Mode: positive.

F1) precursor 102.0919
102.0919 (rel. 999) (C5H12NO+ precursor); 57.0708 (rel. 308) (C4H9+ (loss of CH3NO)); 60.0452 (rel. 101) (C2H6NO+ (loss of C3H6)); 74.0971 (rel. 83) (C4H12N+ (loss of CO));
84.0815 (rel. 67) (C5H10N+ (loss of H2O)); 85.0655 (rel. 57) (C5H9O+ (loss of NH3)); 74.0607 (rel. 40) (C3H8NO+ (loss of C2H4)); 58.0660 (rel. 39) (C3H8N+ (loss of C2H4O));
97.0081 (rel. 24); 85.0290 (rel. 23); 72.0815 (rel. 16) (C4H10N+ (loss of CH2O)); 67.0550 (rel. 14) (C5H7+ (loss of H2O + NH3));
84.0450 (rel. 10); 73.0528 (rel. 10); 57.0343 (rel. 9); 56.0503 (rel. 9);
60.0816 (rel. 9); 79.0184 (rel. 8)
Assignment: The ion is C5H12NO+. Confidence 1.00. Elutes at 0.8 min.

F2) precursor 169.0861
109.0652 (rel. 999) (C7H9O+ (loss of C2H4O2)); 123.0807 (rel. 513) (C8H11O+ (loss of CH2O2)); 81.0705 (rel. 477) (C6H9+ (loss of C3H4O3)); 111.0445 (rel. 449) (C6H7O2+ (loss of C3H6O));
95.0860 (rel. 253) (C7H11+ (loss of C2H2O3)); 123.1170 (rel. 223); 169.0861 (rel. 154) (C9H13O3+ precursor); 70.0659 (rel. 147);
109.1020 (rel. 138); 141.0552 (rel. 136) (C7H9O3+ (loss of C2H4)); 151.0757 (rel. 131) (C9H11O2+ (loss of H2O)); 109.0287 (rel. 130) (C6H5O2+ (loss of C3H8O));
125.0604 (rel. 107) (C7H9O2+ (loss of C2H4O)); 67.0553 (rel. 84) (C5H7+); 57.0709 (rel. 80) (C4H9+); 79.0552 (rel. 79) (C6H7+ (loss of C3H6O3));
133.1017 (rel. 70); 151.1120 (rel. 64)
Assignment: Formula C9H12O3 ([M+H]+), rings plus double bonds: 4. No structure assigned. Elutes at 0.8 min.

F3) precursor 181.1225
181.1219 (rel. 999) (C11H17O2+ precursor); 123.0807 (rel. 296) (C8H11O+ (loss of C3H6O)); 121.1017 (rel. 273) (C9H13+ (loss of C2H4O2)); 135.1169 (rel. 257) (C10H15+ (loss of CH2O2));
107.0861 (rel. 213) (C8H11+ (loss of C3H6O2)); 111.0811 (rel. 174) (C7H11O+ (loss of C4H6O)); 163.1119 (rel. 167) (C11H15O+ (loss of H2O)); 93.0705 (rel. 133) (C7H9+ (loss of C4H8O2));
135.0807 (rel. 127) (C9H11O+ (loss of C2H6O)); 95.0862 (rel. 100) (C7H11+ (loss of C4H6O2)); 123.0431 (rel. 96); 95.0495 (rel. 86) (C6H7O+ (loss of C5H10O));
153.1275 (rel. 82) (C10H17O+ (loss of CO)); 163.0754 (rel. 80); 97.0652 (rel. 78) (C6H9O+ (loss of C5H8O)); 139.1119 (rel. 76) (C9H15O+ (loss of C2H2O));
139.0753 (rel. 74) (C8H11O2+ (loss of C3H6)); 121.0651 (rel. 72) (C8H9O+ (loss of C3H8O))
Assignment: The ion is C11H17O2+. Confidence 1.00. Elutes at 0.8 min.

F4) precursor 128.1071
128.1072 (rel. 999) (C7H14NO+ precursor); 82.0658 (rel. 184) (C5H8N+ (loss of C2H6O)); 100.0763 (rel. 157) (C5H10NO+ (loss of C2H4)); 86.0608 (rel. 84) (C4H8NO+ (loss of C3H6));
86.0972 (rel. 63) (C5H12N+ (loss of C2H2O)); 100.0250 (rel. 54); 83.0862 (rel. 53) (C6H11+ (loss of CH3NO)); 105.0037 (rel. 39);
83.0497 (rel. 34) (C5H7O+ (loss of C2H7N)); 55.0551 (rel. 33) (C4H7+ (loss of C3H7NO)); 100.0398 (rel. 32); 72.0451 (rel. 32) (C3H6NO+ (loss of C4H8));
57.0707 (rel. 32) (C4H9+ (loss of C3H5NO)); 58.0659 (rel. 29) (C3H8N+ (loss of C4H6O)); 58.0295 (rel. 28) (C2H4NO+ (loss of C5H10)); 110.0603 (rel. 28);
118.0352 (rel. 26); 82.0737 (rel. 26)
Assignment: The ion is C7H14NO+. Confidence 0.99. Elutes at 0.8 min.

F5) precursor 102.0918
102.0919 (rel. 999) (C5H12NO+ precursor); 57.0707 (rel. 352) (C4H9+ (loss of CH3NO)); 60.0452 (rel. 126) (C2H6NO+ (loss of C3H6)); 74.0972 (rel. 86) (C4H12N+ (loss of CO));
84.0815 (rel. 70) (C5H10N+ (loss of H2O)); 97.0082 (rel. 50); 85.0656 (rel. 47) (C5H9O+ (loss of NH3)); 74.0608 (rel. 35) (C3H8NO+ (loss of C2H4));
58.0659 (rel. 35) (C3H8N+ (loss of C2H4O)); 57.0344 (rel. 16) (C3H5O+ (loss of C2H7N)); 72.0816 (rel. 16) (C4H10N+ (loss of CH2O)); 85.0291 (rel. 16);
84.0451 (rel. 15); 56.0503 (rel. 13); 78.9977 (rel. 13); 67.0551 (rel. 13);
73.0530 (rel. 12); 56.9657 (rel. 10)
Assignment: The ion is C5H12NO+. Confidence 1.00. Elutes at 1.1 min.

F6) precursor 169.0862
109.0653 (rel. 999) (C7H9O+ (loss of C2H4O2)); 123.0808 (rel. 628) (C8H11O+ (loss of CH2O2)); 111.0445 (rel. 586) (C6H7O2+ (loss of C3H6O)); 81.0705 (rel. 486) (C6H9+ (loss of C3H4O3));
141.0550 (rel. 237) (C7H9O3+ (loss of C2H4)); 109.0288 (rel. 232) (C6H5O2+ (loss of C3H8O)); 169.0857 (rel. 228) (C9H13O3+ precursor); 70.0659 (rel. 211);
123.1171 (rel. 201); 95.0862 (rel. 197) (C7H11+ (loss of C2H2O3)); 109.1016 (rel. 186); 151.0756 (rel. 155) (C9H11O2+ (loss of H2O));
125.0598 (rel. 135) (C7H9O2+ (loss of C2H4O)); 151.0394 (rel. 103); 67.0550 (rel. 101) (C5H7+); 141.1024 (rel. 91);
107.0857 (rel. 89) (C8H11+ (loss of CH2O3)); 151.1117 (rel. 87)
Assignment: Ion C9H13O3+; neutral C9H12O3, RDBE 4; structure open. Elutes at 1.1 min.

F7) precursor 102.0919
102.0919 (rel. 999) (C5H12NO+ precursor); 57.0707 (rel. 309) (C4H9+ (loss of CH3NO)); 60.0452 (rel. 115) (C2H6NO+ (loss of C3H6)); 74.0971 (rel. 85) (C4H12N+ (loss of CO));
97.0081 (rel. 69); 84.0814 (rel. 67) (C5H10N+ (loss of H2O)); 85.0654 (rel. 51) (C5H9O+ (loss of NH3)); 74.0608 (rel. 40) (C3H8NO+ (loss of C2H4));
58.0660 (rel. 40) (C3H8N+ (loss of C2H4O)); 85.0292 (rel. 31); 84.0452 (rel. 18); 67.0551 (rel. 17) (C5H7+ (loss of H2O + NH3));
72.0815 (rel. 16) (C4H10N+ (loss of CH2O)); 78.9977 (rel. 15); 56.0503 (rel. 14) (C3H6N+ (loss of C2H6O)); 60.0816 (rel. 13) (C3H10N+ (loss of C2H2O));
57.0344 (rel. 13) (C3H5O+ (loss of C2H7N)); 73.0530 (rel. 10)
Assignment: The ion is C5H12NO+. Confidence 1.00. Elutes at 1.5 min.

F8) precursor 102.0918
102.0918 (rel. 999) (C5H12NO+ precursor); 57.0707 (rel. 333) (C4H9+ (loss of CH3NO)); 60.0452 (rel. 130) (C2H6NO+ (loss of C3H6)); 97.0082 (rel. 93);
74.0972 (rel. 91) (C4H12N+ (loss of CO)); 84.0814 (rel. 64) (C5H10N+ (loss of H2O)); 58.0660 (rel. 43) (C3H8N+ (loss of C2H4O)); 85.0654 (rel. 42) (C5H9O+ (loss of NH3));
74.0608 (rel. 41) (C3H8NO+ (loss of C2H4)); 85.0290 (rel. 34); 84.0451 (rel. 27); 56.9656 (rel. 18);
57.0343 (rel. 16) (C3H5O+ (loss of C2H7N)); 78.9977 (rel. 13); 72.0815 (rel. 13); 67.0550 (rel. 13);
56.0504 (rel. 12); 60.9585 (rel. 11)
Assignment: The ion is C5H12NO+. Confidence 1.00. Elutes at 1.9 min.

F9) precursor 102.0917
102.0918 (rel. 999) (C5H12NO+ precursor); 57.0707 (rel. 306) (C4H9+ (loss of CH3NO)); 60.0452 (rel. 126) (C2H6NO+ (loss of C3H6)); 74.0971 (rel. 115) (C4H12N+ (loss of CO));
97.0081 (rel. 113); 84.0814 (rel. 73) (C5H10N+ (loss of H2O)); 74.0608 (rel. 53) (C3H8NO+ (loss of C2H4)); 85.0654 (rel. 46) (C5H9O+ (loss of NH3));
56.9657 (rel. 46); 85.0291 (rel. 38); 58.0659 (rel. 36) (C3H8N+ (loss of C2H4O)); 79.0183 (rel. 29);
84.0451 (rel. 26); 78.9977 (rel. 24); 72.0816 (rel. 18) (C4H10N+ (loss of CH2O)); 56.0503 (rel. 18) (C3H6N+ (loss of C2H6O));
67.0550 (rel. 14) (C5H7+ (loss of H2O + NH3)); 88.0238 (rel. 14)
Assignment: The ion is C5H12NO+. Confidence 1.00. Elutes at 2.3 min.

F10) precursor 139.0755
139.0755 (rel. 999) (C8H11O2+ precursor); 97.0653 (rel. 386) (C6H9O+ (loss of C2H2O)); 93.0705 (rel. 377) (C7H9+ (loss of CH2O2)); 121.1015 (rel. 352);
56.9657 (rel. 261); 111.0446 (rel. 241) (C6H7O2+ (loss of C2H4)); 116.9723 (rel. 241); 95.0862 (rel. 206) (C7H11+ (loss of CO2));
69.0707 (rel. 186) (C5H9+ (loss of C3H2O2)); 111.0809 (rel. 178) (C7H11O+ (loss of CO)); 113.9642 (rel. 149); 79.0549 (rel. 146) (C6H7+ (loss of C2H4O2));
95.0498 (rel. 143) (C6H7O+ (loss of C2H4O)); 81.0705 (rel. 118) (C6H9+ (loss of C2H2O2)); 55.0187 (rel. 112) (C3H3O+ (loss of C5H8O)); 83.0499 (rel. 111) (C5H7O+ (loss of C3H4O));
134.0126 (rel. 107); 67.0550 (rel. 105) (C5H7+ (loss of C3H4O2))
Assignment: The ion is C8H11O2+. Confidence 1.00. Elutes at 3.1 min.
Structure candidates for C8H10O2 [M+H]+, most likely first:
  2-Acetyl-3,5-dimethylfuran, CC(=O)c1oc(C)cc1C (4%)
  3-Acetyl-2,5-dimethylfuran, CC(=O)c1cc(C)oc1C (4%)
  1-(4,5-dimethylfuran-2-yl)ethanone, CC(=O)c1cc(C)c(C)o1 (4%)
  [(E)-hex-2-en-4-ynyl] acetate, CC#CC=CCOC(C)=O (3%)
  not listed (85%)

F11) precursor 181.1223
135.1170 (rel. 999) (C10H15+ (loss of CH2O2)); 93.0704 (rel. 776) (C7H9+ (loss of C4H8O2)); 181.1219 (rel. 730) (C11H17O2+ precursor); 67.0550 (rel. 659) (C5H7+);
79.0549 (rel. 646) (C6H7+); 121.1015 (rel. 599) (C9H13+ (loss of C2H4O2)); 81.0341 (rel. 542) (C5H5O+); 107.0860 (rel. 488) (C8H11+ (loss of C3H6O2));
83.0498 (rel. 460) (C5H7O+ (loss of C6H10O)); 81.0705 (rel. 453) (C6H9+); 163.1119 (rel. 426) (C11H15O+ (loss of H2O)); 145.1012 (rel. 372) (C11H13+ (loss of 2 H2O));
119.0859 (rel. 302) (C9H11+ (loss of C2H6O2)); 97.0653 (rel. 285) (C6H9O+ (loss of C5H8O)); 69.0706 (rel. 281) (C5H9+); 123.0807 (rel. 272) (C8H11O+ (loss of C3H6O));
91.0548 (rel. 256) (C7H7+ (loss of C4H10O2)); 121.0653 (rel. 228) (C8H9O+ (loss of C3H8O))
Assignment: The ion is C11H17O2+. Confidence 1.00. Elutes at 3.4 min.

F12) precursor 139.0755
139.0755 (rel. 999) (C8H11O2+ precursor); 97.0653 (rel. 273) (C6H9O+ (loss of C2H2O)); 93.0704 (rel. 258) (C7H9+ (loss of CH2O2)); 121.1015 (rel. 249);
56.9656 (rel. 206); 116.9722 (rel. 201); 95.0861 (rel. 168) (C7H11+ (loss of CO2)); 69.0706 (rel. 137) (C5H9+ (loss of C3H2O2));
79.0549 (rel. 135) (C6H7+ (loss of C2H4O2)); 81.0706 (rel. 119) (C6H9+ (loss of C2H2O2)); 113.9640 (rel. 103); 95.0496 (rel. 101) (C6H7O+ (loss of C2H4O));
111.0808 (rel. 100) (C7H11O+ (loss of CO)); 111.0443 (rel. 91) (C6H7O2+ (loss of C2H4)); 134.0129 (rel. 90); 83.0497 (rel. 83) (C5H7O+ (loss of C3H4O));
67.0551 (rel. 69) (C5H7+ (loss of C3H4O2)); 72.9379 (rel. 61)
Assignment: The ion is C8H11O2+. Confidence 1.00. Elutes at 3.6 min.

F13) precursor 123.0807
123.0808 (rel. 999) (C8H11O+ precursor); 81.0705 (rel. 171) (C6H9+ (loss of C2H2O)); 79.0548 (rel. 101) (C6H7+ (loss of C2H4O)); 95.0497 (rel. 100) (C6H7O+ (loss of C2H4));
95.0861 (rel. 59) (C7H11+ (loss of CO)); 67.0552 (rel. 56) (C5H7+ (loss of C3H4O)); 100.0249 (rel. 32); 72.9378 (rel. 31);
105.0340 (rel. 11)
Assignment: Likely formula C8H10O ([M+H]+, ion C8H11O+). Confidence 0.98. Elutes at 3.8 min.
Structure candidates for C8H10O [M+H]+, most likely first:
  4-Ethylphenol, CCc1ccc(O)cc1 (14%)
  1-Phenylethanol, CC(O)c1ccccc1 (7%)
  2-Ethylphenol, CCc1ccccc1O (4%)
  2-Methylbenzyl alcohol, Cc1ccccc1CO (3%)
  not listed (72%)

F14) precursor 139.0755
139.0756 (rel. 999) (C8H11O2+ precursor); 97.0653 (rel. 416) (C6H9O+ (loss of C2H2O)); 56.9657 (rel. 388); 121.1014 (rel. 335);
93.0706 (rel. 275) (C7H9+ (loss of CH2O2)); 116.9722 (rel. 197); 113.9641 (rel. 194); 134.0127 (rel. 169);
95.0860 (rel. 160) (C7H11+ (loss of CO2)); 69.0707 (rel. 152) (C5H9+ (loss of C3H2O2)); 81.0343 (rel. 145) (C5H5O+ (loss of C3H6O)); 79.0549 (rel. 135) (C6H7+ (loss of C2H4O2));
95.0497 (rel. 130) (C6H7O+ (loss of C2H4O)); 83.0497 (rel. 129) (C5H7O+ (loss of C3H4O)); 81.0705 (rel. 116) (C6H9+ (loss of C2H2O2)); 116.0021 (rel. 109);
111.0445 (rel. 105) (C6H7O2+ (loss of C2H4)); 97.9919 (rel. 98)
Assignment: The ion is C8H11O2+. Confidence 1.00. Elutes at 4.2 min.

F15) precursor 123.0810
123.0808 (rel. 999) (C8H11O+ precursor); 81.0706 (rel. 380) (C6H9+ (loss of C2H2O)); 95.0498 (rel. 226) (C6H7O+ (loss of C2H4)); 79.0549 (rel. 158) (C6H7+ (loss of C2H4O));
95.0861 (rel. 132) (C7H11+ (loss of CO)); 67.0551 (rel. 116) (C5H7+ (loss of C3H4O)); 100.0248 (rel. 66); 72.9378 (rel. 54);
105.0337 (rel. 26); 90.9482 (rel. 25); 118.0353 (rel. 22); 82.0145 (rel. 19);
96.0450 (rel. 16); 55.0551 (rel. 14); 56.9656 (rel. 13); 93.0707 (rel. 12);
105.0704 (rel. 11); 53.0393 (rel. 11)
Assignment: Likely formula C8H10O ([M+H]+, ion C8H11O+). Confidence 0.97. Elutes at 4.2 min.
Structure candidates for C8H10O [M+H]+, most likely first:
  4-Ethylphenol, CCc1ccc(O)cc1 (14%)
  1-Phenylethanol, CC(O)c1ccccc1 (7%)
  2-Ethylphenol, CCc1ccccc1O (4%)
  2-Methylbenzyl alcohol, Cc1ccccc1CO (3%)
  not listed (72%)

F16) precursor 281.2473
95.0862 (rel. 999) (C7H11+); 81.0706 (rel. 697) (C6H9+); 57.0707 (rel. 541) (C4H9+); 99.0445 (rel. 540) (C5H7O2+);
109.1017 (rel. 488) (C8H13+); 281.2477 (rel. 420) (C18H33O2+ precursor); 71.0863 (rel. 347) (C5H11+); 67.0549 (rel. 296) (C5H7+);
85.0656 (rel. 281) (C5H9O+); 71.0500 (rel. 280) (C4H7O+); 69.0707 (rel. 241) (C5H9+); 83.0862 (rel. 238) (C6H11+);
85.1020 (rel. 231) (C6H13+); 149.1328 (rel. 229) (C11H17+); 107.0862 (rel. 229) (C8H11+); 93.0705 (rel. 206) (C7H9+);
121.1015 (rel. 203) (C9H13+); 245.2268 (rel. 203) (C18H29+ (loss of 2 H2O))
Assignment: The ion is C18H33O2+. Confidence 1.00. Elutes at 4.7 min.
Structure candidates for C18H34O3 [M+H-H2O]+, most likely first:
  10-Oxooctadecanoic acid, CCCCCCCCC(=O)CCCCCCCCC(=O)O (30%)
  FA 18:1+1O, CCCCCCCCC1OC1CCCCCCCC(=O)O (3%)
  not listed (67%)

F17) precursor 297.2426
279.2322 (rel. 999) (C18H31O2+ (loss of H2O)); 95.0860 (rel. 489) (C7H11+); 81.0707 (rel. 346) (C6H9+); 109.1019 (rel. 272) (C8H13+);
57.0708 (rel. 242) (C4H9+); 95.0497 (rel. 231) (C6H7O+); 93.0706 (rel. 198) (C7H9+); 71.0862 (rel. 185) (C5H11+);
83.0861 (rel. 180) (C6H11+); 297.2429 (rel. 171) (C18H33O3+ precursor); 123.1172 (rel. 168) (C9H15+); 107.0859 (rel. 161) (C8H11+);
135.1172 (rel. 157) (C10H15+); 237.2219 (rel. 151) (C16H29O+ (loss of C2H4O2)); 69.0707 (rel. 151) (C5H9+); 121.1017 (rel. 144) (C9H13+);
203.1792 (rel. 141) (C15H23+ (loss of C3H10O3)); 67.0550 (rel. 133) (C5H7+)
Assignment: The ion is C18H33O3+. Confidence 1.00. Elutes at 5.7 min.

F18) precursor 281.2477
95.0861 (rel. 999) (C7H11+); 109.1017 (rel. 477) (C8H13+); 99.0445 (rel. 448) (C5H7O2+); 81.0706 (rel. 447) (C6H9+);
57.0708 (rel. 366) (C4H9+); 281.2472 (rel. 312) (C18H33O2+ precursor); 85.0655 (rel. 239) (C5H9O+); 67.0550 (rel. 227) (C5H7+);
71.0864 (rel. 205) (C5H11+); 83.0863 (rel. 190) (C6H11+); 245.2269 (rel. 182) (C18H29+ (loss of 2 H2O)); 107.0861 (rel. 172) (C8H11+);
97.1018 (rel. 171) (C7H13+); 263.2370 (rel. 169) (C18H31O+ (loss of H2O)); 85.1017 (rel. 156) (C6H13+); 93.0706 (rel. 147) (C7H9+);
163.1475 (rel. 147); 121.1012 (rel. 147) (C9H13+)
Assignment: The ion is C18H33O2+. Confidence 1.00. Elutes at 5.7 min.

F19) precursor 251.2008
81.0342 (rel. 999) (C5H5O+); 251.2006 (rel. 411) (C16H27O2+ precursor); 95.0497 (rel. 389) (C6H7O+); 57.0707 (rel. 155) (C4H9+);
95.0861 (rel. 137) (C7H11+); 67.0550 (rel. 124) (C5H7+); 71.0863 (rel. 120) (C5H11+); 193.1587 (rel. 117) (C13H21O+ (loss of C3H6O));
81.0707 (rel. 101) (C6H9+); 93.0704 (rel. 100) (C7H9+); 79.0548 (rel. 96) (C6H7+); 135.1169 (rel. 87) (C10H15+);
109.1017 (rel. 78) (C8H13+); 233.1904 (rel. 74) (C16H25O+ (loss of H2O)); 207.1733 (rel. 68); 97.0655 (rel. 67) (C6H9O+);
121.1017 (rel. 62) (C9H13+); 123.1177 (rel. 56) (C9H15+)
Assignment: The ion is C16H27O2+. Confidence 0.99. Elutes at 5.8 min.

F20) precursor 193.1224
193.1225 (rel. 999) (C12H17O2+ precursor); 57.0707 (rel. 302) (C4H9+); 137.0598 (rel. 254) (C8H9O2+ (loss of C4H8)); 109.0652 (rel. 69) (C7H9O+ (loss of C5H8O));
95.0861 (rel. 59) (C7H11+ (loss of C5H6O2)); 107.9603 (rel. 44); 95.0496 (rel. 38) (C6H7O+ (loss of C6H10O)); 81.0705 (rel. 29) (C6H9+);
109.1013 (rel. 28) (C8H13+ (loss of C4H4O2)); 149.8364 (rel. 24)
Assignment: Likely formula C12H16O2 ([M+H]+, ion C12H17O2+). Likely class: Benzene and substituted derivatives. Confidence 0.95. Elutes at 5.8 min.
Structure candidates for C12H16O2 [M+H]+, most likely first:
  3-tert-butyl-4-methoxybenzaldehyde, COc1ccc(C=O)cc1C(C)(C)C (10%)
  5-tert-butyl-2-methoxybenzaldehyde, COc1ccc(C(C)(C)C)cc1C=O (5%)
  not listed (85%)

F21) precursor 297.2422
279.2322 (rel. 999) (C18H31O2+ (loss of H2O)); 81.0705 (rel. 400) (C6H9+); 95.0861 (rel. 387) (C7H11+); 95.0497 (rel. 305) (C6H7O+);
109.1017 (rel. 304) (C8H13+); 57.0708 (rel. 250) (C4H9+); 121.1016 (rel. 220) (C9H13+); 71.0862 (rel. 202) (C5H11+);
67.0551 (rel. 189) (C5H7+); 69.0708 (rel. 164) (C5H9+); 297.2416 (rel. 157) (C18H33O3+ precursor); 83.0862 (rel. 153) (C6H11+);
237.2219 (rel. 151) (C16H29O+ (loss of C2H4O2)); 135.1173 (rel. 143) (C10H15+); 221.1901 (rel. 135) (C15H25O+ (loss of C3H8O2)); 97.1017 (rel. 130) (C7H13+);
107.0859 (rel. 121) (C8H11+); 93.0704 (rel. 120) (C7H9+)
Assignment: The ion is C18H33O3+. Confidence 1.00. Elutes at 6.0 min.

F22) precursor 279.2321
95.0497 (rel. 999) (C6H7O+); 221.1904 (rel. 382) (C15H25O+ (loss of C3H6O)); 279.2318 (rel. 237) (C18H31O2+ precursor); 109.0652 (rel. 205) (C7H9O+);
81.0341 (rel. 178) (C5H5O+); 95.0861 (rel. 148) (C7H11+); 81.0705 (rel. 143) (C6H9+); 99.0447 (rel. 82) (C5H7O2+);
57.0707 (rel. 77) (C4H9+); 71.0862 (rel. 75) (C5H11+); 93.0704 (rel. 67) (C7H9+); 67.0550 (rel. 61) (C5H7+);
69.0708 (rel. 54) (C5H9+); 107.0861 (rel. 53) (C8H11+); 83.0861 (rel. 49) (C6H11+); 85.1017 (rel. 46) (C6H13+);
133.1017 (rel. 44) (C10H13+); 71.0498 (rel. 43) (C4H7O+)
Assignment: The ion is C18H31O2+. Confidence 0.99. Elutes at 6.6 min.

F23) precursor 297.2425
95.0497 (rel. 999) (C6H7O+); 279.2320 (rel. 581) (C18H31O2+ (loss of H2O)); 95.0860 (rel. 415) (C7H11+); 81.0705 (rel. 369) (C6H9+);
221.1909 (rel. 354) (C15H25O+ (loss of C3H8O2)); 57.0707 (rel. 338) (C4H9+); 297.2410 (rel. 325) (C18H33O3+ precursor); 81.0342 (rel. 275) (C5H5O+);
71.0863 (rel. 245) (C5H11+); 109.1016 (rel. 234) (C8H13+); 83.0862 (rel. 214) (C6H11+); 139.0755 (rel. 211) (C8H11O2+);
203.1802 (rel. 197) (C15H23+ (loss of C3H10O3)); 237.2220 (rel. 191) (C16H29O+ (loss of C2H4O2)); 69.0706 (rel. 177) (C5H9+); 97.0655 (rel. 174) (C6H9O+);
107.0859 (rel. 169) (C8H11+); 67.0551 (rel. 169) (C5H7+)
Assignment: The ion is C18H33O3+. Confidence 1.00. Elutes at 6.7 min.

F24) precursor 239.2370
239.2372 (rel. 999) (C16H31O+ precursor); 95.0860 (rel. 429) (C7H11+); 71.0499 (rel. 328) (C4H7O+); 81.0705 (rel. 240) (C6H9+);
109.1015 (rel. 224) (C8H13+); 83.0861 (rel. 165) (C6H11+); 57.0707 (rel. 158) (C4H9+); 69.0706 (rel. 152) (C5H9+);
67.0552 (rel. 144) (C5H7+); 97.1019 (rel. 116) (C7H13+); 71.0865 (rel. 105) (C5H11+); 55.0553 (rel. 87) (C4H7+);
123.1172 (rel. 76) (C9H15+); 85.1019 (rel. 61) (C6H13+); 85.0294 (rel. 44); 164.2048 (rel. 37);
114.9064 (rel. 36); 152.0371 (rel. 33)
Assignment: The ion is C16H31O+. Confidence 1.00. Elutes at 6.9 min.

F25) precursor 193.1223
193.1221 (rel. 999) (C12H17O2+ precursor); 137.0598 (rel. 280) (C8H9O2+ (loss of C4H8)); 57.0708 (rel. 234) (C4H9+); 107.9602 (rel. 172);
95.0861 (rel. 137) (C7H11+ (loss of C5H6O2)); 109.0651 (rel. 91) (C7H9O+ (loss of C5H8O)); 109.1013 (rel. 85) (C8H13+ (loss of C4H4O2)); 81.0704 (rel. 73) (C6H9+);
116.0051 (rel. 58); 158.0520 (rel. 56); 175.1472 (rel. 55); 123.1171 (rel. 55) (C9H15+ (loss of C3H2O2));
151.9498 (rel. 49); 133.1013 (rel. 43) (C10H13+ (loss of C2H4O2)); 107.0001 (rel. 42); 175.1109 (rel. 38);
67.0548 (rel. 37) (C5H7+); 147.1164 (rel. 37)
Assignment: The ion is C12H17O2+. Confidence 0.98. Elutes at 6.9 min.

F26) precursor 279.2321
95.0497 (rel. 999) (C6H7O+); 81.0342 (rel. 628) (C5H5O+); 279.2319 (rel. 235) (C18H31O2+ precursor); 221.1902 (rel. 190) (C15H25O+ (loss of C3H6O));
95.0862 (rel. 125) (C7H11+); 219.0573 (rel. 97); 81.0705 (rel. 94) (C6H9+); 57.0707 (rel. 79) (C4H9+);
99.0445 (rel. 70) (C5H7O2+); 93.0704 (rel. 62) (C7H9+); 121.1015 (rel. 60) (C9H13+); 107.0859 (rel. 59) (C8H11+);
237.2207 (rel. 58); 149.0236 (rel. 56); 69.0706 (rel. 54) (C5H9+); 203.1805 (rel. 51) (C15H23+ (loss of C3H8O2));
97.0647 (rel. 48) (C6H9O+); 266.0630 (rel. 38)
Assignment: The ion is C18H31O2+. Confidence 0.99. Elutes at 6.9 min.

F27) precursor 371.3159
129.0549 (rel. 999) (C6H9O3+); 111.0445 (rel. 834) (C6H7O2+); 147.0654 (rel. 625) (C6H11O4+); 101.0603 (rel. 565) (C5H9O2+);
71.0862 (rel. 239) (C5H11+); 57.0708 (rel. 182) (C4H9+ (piece *CCCC)); 83.0498 (rel. 71) (C5H7O+); 55.0551 (rel. 44) (C4H7+);
140.9278 (rel. 26)
Assignment: Di(2-ethylhexyl) adipate, C22H42O4, [M+H]+, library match (level 2). SMILES CCCCC(CC)COC(=O)CCCCC(=O)OCC(CC)CCCC Isomers are not excluded. Elutes at 7.4 min.

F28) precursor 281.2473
85.0290 (rel. 999) (C4H5O2+); 281.2476 (rel. 605) (C18H33O2+ precursor); 95.0861 (rel. 179) (C7H11+); 81.0705 (rel. 164) (C6H9+);
83.0862 (rel. 126) (C6H11+); 109.1016 (rel. 112) (C8H13+); 205.1951 (rel. 108) (C15H25+ (loss of C3H8O2)); 69.0706 (rel. 100) (C5H9+);
97.1016 (rel. 92) (C7H13+); 67.0550 (rel. 88) (C5H7+); 57.0708 (rel. 80) (C4H9+); 135.1170 (rel. 71) (C10H15+);
121.1012 (rel. 70) (C9H13+); 123.1174 (rel. 68) (C9H15+); 71.0864 (rel. 59) (C5H11+); 107.0859 (rel. 56) (C8H11+);
71.0135 (rel. 53) (C3H3O2+); 99.0448 (rel. 51) (C5H7O2+)
Assignment: The ion is C18H33O2+. Confidence 0.99. Elutes at 7.7 min.

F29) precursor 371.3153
129.0548 (rel. 999) (C6H9O3+); 111.0445 (rel. 796) (C6H7O2+); 147.0654 (rel. 621) (C6H11O4+); 101.0602 (rel. 479) (C5H9O2+);
71.0863 (rel. 242) (C5H11+); 57.0707 (rel. 168) (C4H9+ (piece *CCCC)); 55.0553 (rel. 84) (C4H7+); 83.0500 (rel. 56) (C5H7O+)
Assignment: [M+H]+, C22H42O4, CCCCC(CC)COC(=O)CCCCC(=O)OCC(CC)CCCC, Di(2-ethylhexyl) adipate [level 2]. Elutes at 7.8 min.

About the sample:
Acquired on: Q Exactive
Dose: 10 ug/ml
Study: samples run for paper
Keywords: negative mode
